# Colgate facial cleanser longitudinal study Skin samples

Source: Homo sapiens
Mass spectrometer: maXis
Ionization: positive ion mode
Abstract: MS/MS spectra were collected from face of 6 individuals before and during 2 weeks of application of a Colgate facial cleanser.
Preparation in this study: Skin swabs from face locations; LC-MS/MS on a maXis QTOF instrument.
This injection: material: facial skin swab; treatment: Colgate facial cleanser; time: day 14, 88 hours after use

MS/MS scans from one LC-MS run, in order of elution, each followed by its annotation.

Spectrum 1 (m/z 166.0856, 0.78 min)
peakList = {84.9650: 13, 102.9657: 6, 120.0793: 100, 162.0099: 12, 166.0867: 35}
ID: C9H12NO2+; most likely C9H11NO2 as [M+H]+. No structure assigned.
Candidates for C9H11NO2 [M+H]+, with the chance of each: Phenylalanine, NC(Cc1ccccc1)C(=O)O 0.34; not listed 0.66

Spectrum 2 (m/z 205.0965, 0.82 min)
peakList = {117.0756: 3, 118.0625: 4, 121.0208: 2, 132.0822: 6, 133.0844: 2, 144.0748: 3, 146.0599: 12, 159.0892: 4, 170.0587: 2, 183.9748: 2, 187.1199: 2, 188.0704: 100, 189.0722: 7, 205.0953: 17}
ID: Neutral losses: H3N (ammonia) to 188.0704. [M+H]+ of Tryptophan (C11H12N2O2); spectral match. NC(Cc1c[nH]c2ccccc12)C(=O)O The isomer O=C(O)CNCc1c[nH]c2ccccc12 fits about as well. Compound class: Organoheterocyclic compounds > Indoles and derivatives.

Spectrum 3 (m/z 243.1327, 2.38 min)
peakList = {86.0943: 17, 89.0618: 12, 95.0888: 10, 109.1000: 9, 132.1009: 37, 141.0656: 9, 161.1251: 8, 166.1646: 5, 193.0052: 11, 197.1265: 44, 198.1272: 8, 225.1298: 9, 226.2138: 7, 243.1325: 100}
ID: Assigned ions: 197.1265 C10H17N2O2+, 141.0656 C6H9N2O2+, 132.1009 C6H14NO2+, 109.1000 C8H13+. C11H19N2O4+; most likely C11H18N2O4 as [M+H]+. No structure assigned. Likely class: Carboxylic acids and derivatives.
Candidates for C11H18N2O4 [M+H]+, with the chance of each: Pyroglutamylleucine, CC(C)CC(NC(=O)C1CCC(=O)N1)C(=O)O 0.37; PyroglutamylIsoleucine, CCC(C)C(NC(=O)C1CCC(=O)N1)C(=O)O 0.09; not listed 0.54

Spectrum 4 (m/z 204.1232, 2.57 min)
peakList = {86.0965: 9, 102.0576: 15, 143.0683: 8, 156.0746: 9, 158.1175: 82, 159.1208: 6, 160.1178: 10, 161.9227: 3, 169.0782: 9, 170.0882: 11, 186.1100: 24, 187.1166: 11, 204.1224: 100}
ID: Fragments: 158.1175 C8H16NO2+, 86.0965 C5H12N+. Ion formula C9H18NO4+; adduct and structure open. Likely class: Carboxylic acids and derivatives.

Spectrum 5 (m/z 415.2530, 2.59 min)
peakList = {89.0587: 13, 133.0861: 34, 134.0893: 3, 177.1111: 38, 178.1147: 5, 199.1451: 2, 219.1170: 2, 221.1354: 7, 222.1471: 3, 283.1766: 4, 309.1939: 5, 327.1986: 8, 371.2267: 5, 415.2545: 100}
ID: Peaks explained: 177.1111 C8H17O4+, 133.0861 C6H13O3+. Tentative: Nonaethylene glycol (C18H38O10, [M+H]+), OCCOCCOCCOCCOCCOCCOCCOCCOCCO, or a close isomer. Class: Organooxygen compounds.

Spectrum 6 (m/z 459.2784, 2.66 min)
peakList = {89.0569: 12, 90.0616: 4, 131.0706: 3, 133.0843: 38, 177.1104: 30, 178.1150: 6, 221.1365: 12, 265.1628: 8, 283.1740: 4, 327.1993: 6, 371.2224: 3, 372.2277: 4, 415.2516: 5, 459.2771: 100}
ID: Ion formula C20H43O11+; adduct and structure open. Likely class: Organooxygen compounds. May be an in-source fragment.

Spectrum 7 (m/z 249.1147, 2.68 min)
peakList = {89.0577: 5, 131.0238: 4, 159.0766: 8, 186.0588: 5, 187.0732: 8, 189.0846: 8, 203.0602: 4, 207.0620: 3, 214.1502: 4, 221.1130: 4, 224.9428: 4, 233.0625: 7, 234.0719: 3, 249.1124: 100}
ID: No annotation.

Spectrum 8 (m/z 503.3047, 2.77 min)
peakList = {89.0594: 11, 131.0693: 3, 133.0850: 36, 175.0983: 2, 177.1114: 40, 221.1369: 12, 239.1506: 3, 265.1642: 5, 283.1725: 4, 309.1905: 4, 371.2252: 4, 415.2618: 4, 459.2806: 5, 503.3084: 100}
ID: Peaks explained: 221.1369 C10H21O5+, 177.1114 C8H17O4+, 133.0850 C6H13O3+. [M+H]+ of C22H46O12. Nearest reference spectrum undecaethylene glycol, C(COCCOCCO)OCCOCCOCCOCCOCCOCCOCCOCCO; the fit is partial, so an isomer is as likely. Belongs to Organooxygen compounds.

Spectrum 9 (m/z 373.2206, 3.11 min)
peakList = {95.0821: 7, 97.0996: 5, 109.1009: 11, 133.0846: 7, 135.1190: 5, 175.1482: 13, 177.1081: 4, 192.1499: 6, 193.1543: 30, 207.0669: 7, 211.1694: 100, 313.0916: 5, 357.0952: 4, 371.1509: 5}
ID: Fragment formulas: 211.1694 C13H23O2+, 175.1482 C13H19+, 133.0846 C6H13O3+, 109.1009 C8H13+, 97.0996 C7H13+. C19H33O7+; most likely C19H32O7 as [M+H]+. No structure assigned. Likely class: Fatty Acyls.

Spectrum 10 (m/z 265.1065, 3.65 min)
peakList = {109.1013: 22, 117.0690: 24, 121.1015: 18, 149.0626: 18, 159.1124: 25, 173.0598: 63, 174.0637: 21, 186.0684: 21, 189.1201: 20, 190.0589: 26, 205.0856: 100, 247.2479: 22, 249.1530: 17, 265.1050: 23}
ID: Peaks explained: 205.0856 C12H13O3+, 173.0598 C11H9O2+. Ion formula C14H17O5+; adduct and structure open.
Candidates for C14H16O5 [M+H]+, with the chance of each: COC(=O)C1=C(O)CCc2c1ccc(OC)c2OC 0.17; COC1=CC(=O)C2CC=CC(OC(C)=O)C2(C)C1=O 0.11; COC(=O)C12C=CC(=O)C3(OC)OCC(C=CC1)C23 0.08; COC(=O)C1CC(=O)c2c(OC)ccc(OC)c2C1 0.03; not listed 0.61

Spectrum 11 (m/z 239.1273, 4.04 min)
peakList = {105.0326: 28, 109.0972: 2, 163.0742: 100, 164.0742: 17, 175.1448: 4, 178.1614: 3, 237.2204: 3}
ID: C13H19O4+; most likely C13H18O4 as [M+H]+. No structure assigned. Likely class: Benzene and substituted derivatives.
Candidates for C13H18O4 [M+H]+, with the chance of each: 1-(2-hydroxypropoxy)propan-2-yl benzoate, CC(O)COCC(C)OC(=O)c1ccccc1 0.30; 3-(3-hydroxypropoxy)propyl benzoate, O=C(OCCCOCCCO)c1ccccc1 0.12; 2-(2-hydroxypropoxy)propyl benzoate, CC(O)COC(C)COC(=O)c1ccccc1 0.06; 1-(1-hydroxypropan-2-yloxy)propan-2-yl benzoate, CC(CO)OCC(C)OC(=O)c1ccccc1 0.06; 2-(1-hydroxypropan-2-yloxy)propyl benzoate, CC(CO)OC(C)COC(=O)c1ccccc1 0.03; not listed 0.43

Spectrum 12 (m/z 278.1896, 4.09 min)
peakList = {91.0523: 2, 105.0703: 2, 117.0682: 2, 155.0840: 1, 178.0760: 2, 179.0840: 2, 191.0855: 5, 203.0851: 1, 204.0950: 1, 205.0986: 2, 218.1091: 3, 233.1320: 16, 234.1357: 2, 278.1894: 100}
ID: Assigned ions: 233.1320 C18H17+, 191.0855 C15H11+, 117.0682 C9H9+, 105.0703 C8H9+. Ion formula C20H24N+; adduct and structure open. Likely class: Dibenzocycloheptenes.

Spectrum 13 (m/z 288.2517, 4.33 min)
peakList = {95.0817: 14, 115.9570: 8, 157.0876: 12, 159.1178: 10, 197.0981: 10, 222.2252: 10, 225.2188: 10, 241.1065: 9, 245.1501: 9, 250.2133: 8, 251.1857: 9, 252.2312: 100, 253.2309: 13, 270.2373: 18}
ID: Fragment formulas: 252.2312 C16H30NO+, 225.2188 C15H29O+. Ion formula C16H34NO3+; adduct and structure open.

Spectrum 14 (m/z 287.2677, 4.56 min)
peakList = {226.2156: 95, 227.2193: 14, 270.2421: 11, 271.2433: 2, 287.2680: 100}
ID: Assigned ions: 270.2421 C16H32NO2+, 226.2156 C14H28NO+. C16H35N2O2+; most likely C16H34N2O2 as [M+H]+. No structure assigned.
Candidates for C16H34N2O2 [M+H]+, with the chance of each: N-[2-(2-hydroxyethylamino)ethyl]dodecanamide, CCCCCCCCCCCC(=O)NCCNCCO 0.47; N-(2-aminoethyl)-N-(2-hydroxyethyl)dodecanamide, CCCCCCCCCCCC(=O)N(CCN)CCO 0.05; not listed 0.48

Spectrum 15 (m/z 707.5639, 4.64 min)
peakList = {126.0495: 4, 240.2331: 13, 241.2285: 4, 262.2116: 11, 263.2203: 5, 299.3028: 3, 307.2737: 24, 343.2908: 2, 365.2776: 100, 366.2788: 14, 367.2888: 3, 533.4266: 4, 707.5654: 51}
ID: Ion formula C38H76N4NaO6+; adduct and structure open. Likely class: Carboxylic acids and derivatives.

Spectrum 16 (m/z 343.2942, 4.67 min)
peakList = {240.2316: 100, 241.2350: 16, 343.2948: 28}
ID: Ion formula C19H39N2O3+; adduct and structure open. Likely class: Carboxylic acids and derivatives.

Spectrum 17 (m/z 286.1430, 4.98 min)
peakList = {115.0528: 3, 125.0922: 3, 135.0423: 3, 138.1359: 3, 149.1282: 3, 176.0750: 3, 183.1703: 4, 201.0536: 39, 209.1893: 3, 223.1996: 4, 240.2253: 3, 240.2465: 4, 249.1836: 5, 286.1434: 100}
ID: Assigned ions: 201.0536 C12H9O3+, 135.0423 C8H7O2+, 115.0528 C9H7+. Ion formula C17H20NO3+; adduct and structure open. Likely class: Benzodioxoles.

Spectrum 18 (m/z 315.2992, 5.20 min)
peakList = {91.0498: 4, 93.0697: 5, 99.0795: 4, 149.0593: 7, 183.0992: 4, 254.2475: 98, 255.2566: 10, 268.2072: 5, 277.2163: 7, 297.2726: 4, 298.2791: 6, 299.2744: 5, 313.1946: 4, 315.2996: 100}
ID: Fragment formulas: 254.2475 C16H32NO+, 99.0795 C6H11O+, 93.0697 C7H9+, 91.0498 C2H7N2O2+. C18H39N2O2+; most likely C18H38N2O2 as [M+H]+. No structure assigned.
Candidates for C18H38N2O2 [M+H]+, with the chance of each: N-[2-(2-hydroxyethylamino)ethyl]tetradecanamide, CCCCCCCCCCCCCC(=O)NCCNCCO 0.25; N,N-dimethyl-2-(tetradecanoylamino)ethanamine oxide, CCCCCCCCCCCCCC(=O)NCC[N+](C)(C)[O-] 0.14; N,N-dimethyl-3-(tridecanoylamino)propan-1-amine oxide, CCCCCCCCCCCCC(=O)NCCC[N+](C)(C)[O-] 0.07; N-[2-(2-aminoethoxy)ethyl]tetradecanamide, CCCCCCCCCCCCCC(=O)NCCOCCN 0.07; not listed 0.47

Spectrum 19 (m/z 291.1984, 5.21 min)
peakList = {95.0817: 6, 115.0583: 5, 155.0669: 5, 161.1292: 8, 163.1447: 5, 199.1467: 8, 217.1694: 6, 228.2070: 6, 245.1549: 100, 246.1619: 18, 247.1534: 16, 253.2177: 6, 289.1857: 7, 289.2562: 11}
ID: Unassigned.

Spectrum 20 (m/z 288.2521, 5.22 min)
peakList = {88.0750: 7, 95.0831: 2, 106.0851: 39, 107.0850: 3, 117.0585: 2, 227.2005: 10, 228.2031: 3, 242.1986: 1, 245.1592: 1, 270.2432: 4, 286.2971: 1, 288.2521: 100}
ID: Assigned ions: 227.2005 C14H27O2+, 106.0851 C4H12NO2+. [M+H]+ of C16H33NO3: Lauryl diethanolamide, CCCCCCCCCCCC(=O)N(CCO)CCO, or an isomer much like it. Likely class: Fatty Acyls.
Candidates for C16H33NO3 [M+H]+, with the chance of each: Lauryl diethanolamide, CCCCCCCCCCCC(=O)N(CCO)CCO 0.15; not listed 0.85

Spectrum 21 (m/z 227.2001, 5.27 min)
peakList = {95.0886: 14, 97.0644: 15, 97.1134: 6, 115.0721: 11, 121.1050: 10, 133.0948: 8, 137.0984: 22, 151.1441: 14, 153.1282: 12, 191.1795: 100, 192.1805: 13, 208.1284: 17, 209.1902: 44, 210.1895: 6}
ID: C14H27O2+; most likely C14H26O2 as [M+H]+. No structure assigned. Likely class: Lactones.
Candidates for C14H26O2 [M+H]+, with the chance of each: delta-Tetradecalactone, CCCCCCCCCC1CCCC(=O)O1 0.32; gamma-Tetradecalactone, CCCCCCCCCCC1CCC(=O)O1 0.15; 5-(5-methylnonyl)oxolan-2-one, CCCCC(C)CCCCC1CCC(=O)O1 0.06; 8-heptyloxocan-2-one, CCCCCCCC1CCCCCC(=O)O1 0.03; not listed 0.44

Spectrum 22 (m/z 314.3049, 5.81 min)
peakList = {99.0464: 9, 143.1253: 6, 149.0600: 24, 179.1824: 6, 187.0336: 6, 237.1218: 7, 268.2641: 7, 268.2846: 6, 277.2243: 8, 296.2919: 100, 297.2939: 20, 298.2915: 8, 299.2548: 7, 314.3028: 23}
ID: Peaks explained: 296.2919 C19H38NO+, 268.2641 C17H34NO+. C19H40NO2+; most likely C19H39NO2 as [M+H]+. No structure assigned.

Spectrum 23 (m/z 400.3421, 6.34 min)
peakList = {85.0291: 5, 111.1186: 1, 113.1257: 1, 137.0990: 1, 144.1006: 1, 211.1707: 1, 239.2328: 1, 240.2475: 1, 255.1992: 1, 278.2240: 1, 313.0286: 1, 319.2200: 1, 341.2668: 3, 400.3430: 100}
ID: Assigned ions: 341.2668 C20H37O4+, 85.0291 C4H5O2+. acylcarnitine; CAR 16:0; C23H45NO4; [M+H]+.

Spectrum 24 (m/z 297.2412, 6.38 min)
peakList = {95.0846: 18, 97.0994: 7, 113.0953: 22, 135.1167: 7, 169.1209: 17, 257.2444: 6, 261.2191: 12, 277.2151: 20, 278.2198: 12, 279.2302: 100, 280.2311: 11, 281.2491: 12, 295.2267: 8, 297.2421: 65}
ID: Fragment formulas: 279.2302 C18H31O2+, 113.0953 C7H13O+. Ion formula C18H33O3+; adduct and structure open.

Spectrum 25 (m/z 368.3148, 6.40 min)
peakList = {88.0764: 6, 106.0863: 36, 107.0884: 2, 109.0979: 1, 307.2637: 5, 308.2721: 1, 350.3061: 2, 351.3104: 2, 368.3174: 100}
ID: Peaks explained: 350.3061 C22H40NO2+, 307.2637 C20H35O2+, 106.0863 C4H12NO2+, 88.0764 C4H10NO+. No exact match. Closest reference: FA 18:1 amide of diethanolamine ([M+H]+ 370.3316), shifted by -2.0157 (-H2). That gives C22H41NO3 ([M+H]+). The formula is firmer than the structure.

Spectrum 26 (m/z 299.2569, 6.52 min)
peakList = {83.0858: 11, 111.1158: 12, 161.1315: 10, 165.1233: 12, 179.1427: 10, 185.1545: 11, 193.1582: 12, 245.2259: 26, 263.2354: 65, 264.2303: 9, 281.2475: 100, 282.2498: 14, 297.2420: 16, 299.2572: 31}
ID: Main product ions: 281.2475 C18H33O2+, 263.2354 C18H31O+, 245.2259 C18H29+, 111.1158 C8H15+. C18H35O3+; most likely C18H34O3 as [M+H]+. No structure assigned.

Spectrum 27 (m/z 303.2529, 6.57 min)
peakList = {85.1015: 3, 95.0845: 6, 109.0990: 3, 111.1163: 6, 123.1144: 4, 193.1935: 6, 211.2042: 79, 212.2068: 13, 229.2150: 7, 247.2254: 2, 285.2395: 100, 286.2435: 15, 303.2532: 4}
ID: Fragments: 285.2395 C17H33O3+, 211.2042 C14H27O+. Ion formula C17H35O4+; adduct and structure open. Likely class: Glycerolipids.

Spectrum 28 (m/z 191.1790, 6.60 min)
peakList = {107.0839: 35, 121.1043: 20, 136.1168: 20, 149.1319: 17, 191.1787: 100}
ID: Peaks explained: 149.1319 C11H17+, 107.0839 C8H11+. Ion formula C14H23+; adduct and structure open.

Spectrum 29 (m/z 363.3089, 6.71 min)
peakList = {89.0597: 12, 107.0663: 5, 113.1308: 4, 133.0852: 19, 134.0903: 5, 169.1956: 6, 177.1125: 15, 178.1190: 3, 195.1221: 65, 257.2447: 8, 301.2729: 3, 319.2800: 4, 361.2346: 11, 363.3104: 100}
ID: Peaks explained: 301.2729 C18H37O3+, 257.2447 C16H33O2+, 195.1221 C8H19O5+. [M+H]+ of C20H42O5. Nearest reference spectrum 3,6,9,12-Tetraoxatetracosan-1-ol, CCCCCCCCCCCCOCCOCCOCCOCCO; the fit is partial, so an isomer is as likely. Branching and double-bond position are not determined by this spectrum.

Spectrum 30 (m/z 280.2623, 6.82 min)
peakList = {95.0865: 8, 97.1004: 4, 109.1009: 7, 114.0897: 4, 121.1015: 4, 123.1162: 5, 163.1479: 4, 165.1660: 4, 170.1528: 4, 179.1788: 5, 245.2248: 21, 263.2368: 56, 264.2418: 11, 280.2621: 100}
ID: Fragment formulas: 263.2368 C18H31O+, 245.2248 C18H29+, 109.1009 C8H13+. Ion formula C18H34NO+; adduct and structure open.

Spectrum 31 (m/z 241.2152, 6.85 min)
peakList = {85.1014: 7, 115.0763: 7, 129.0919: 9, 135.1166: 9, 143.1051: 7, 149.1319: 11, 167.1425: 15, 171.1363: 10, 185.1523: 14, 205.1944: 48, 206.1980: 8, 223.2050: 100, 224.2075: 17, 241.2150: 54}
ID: Ion formula C15H29O2+; adduct and structure open.

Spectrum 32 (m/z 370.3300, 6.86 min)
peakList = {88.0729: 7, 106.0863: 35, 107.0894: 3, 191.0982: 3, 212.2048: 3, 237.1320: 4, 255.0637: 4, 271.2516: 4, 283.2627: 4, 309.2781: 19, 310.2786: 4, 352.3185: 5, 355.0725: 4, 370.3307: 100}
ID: Peaks explained: 309.2781 C20H37O2+, 106.0863 C4H12NO2+. Ion formula C22H44NO3+; adduct and structure open.

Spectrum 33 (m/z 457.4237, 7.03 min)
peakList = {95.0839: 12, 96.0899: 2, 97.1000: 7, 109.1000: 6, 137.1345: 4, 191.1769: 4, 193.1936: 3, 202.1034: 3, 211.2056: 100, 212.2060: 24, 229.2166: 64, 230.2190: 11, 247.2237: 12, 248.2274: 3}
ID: Fragments: 229.2166 C14H29O2+, 211.2056 C14H27O+. Ion formula C28H57O4+; adduct and structure open.
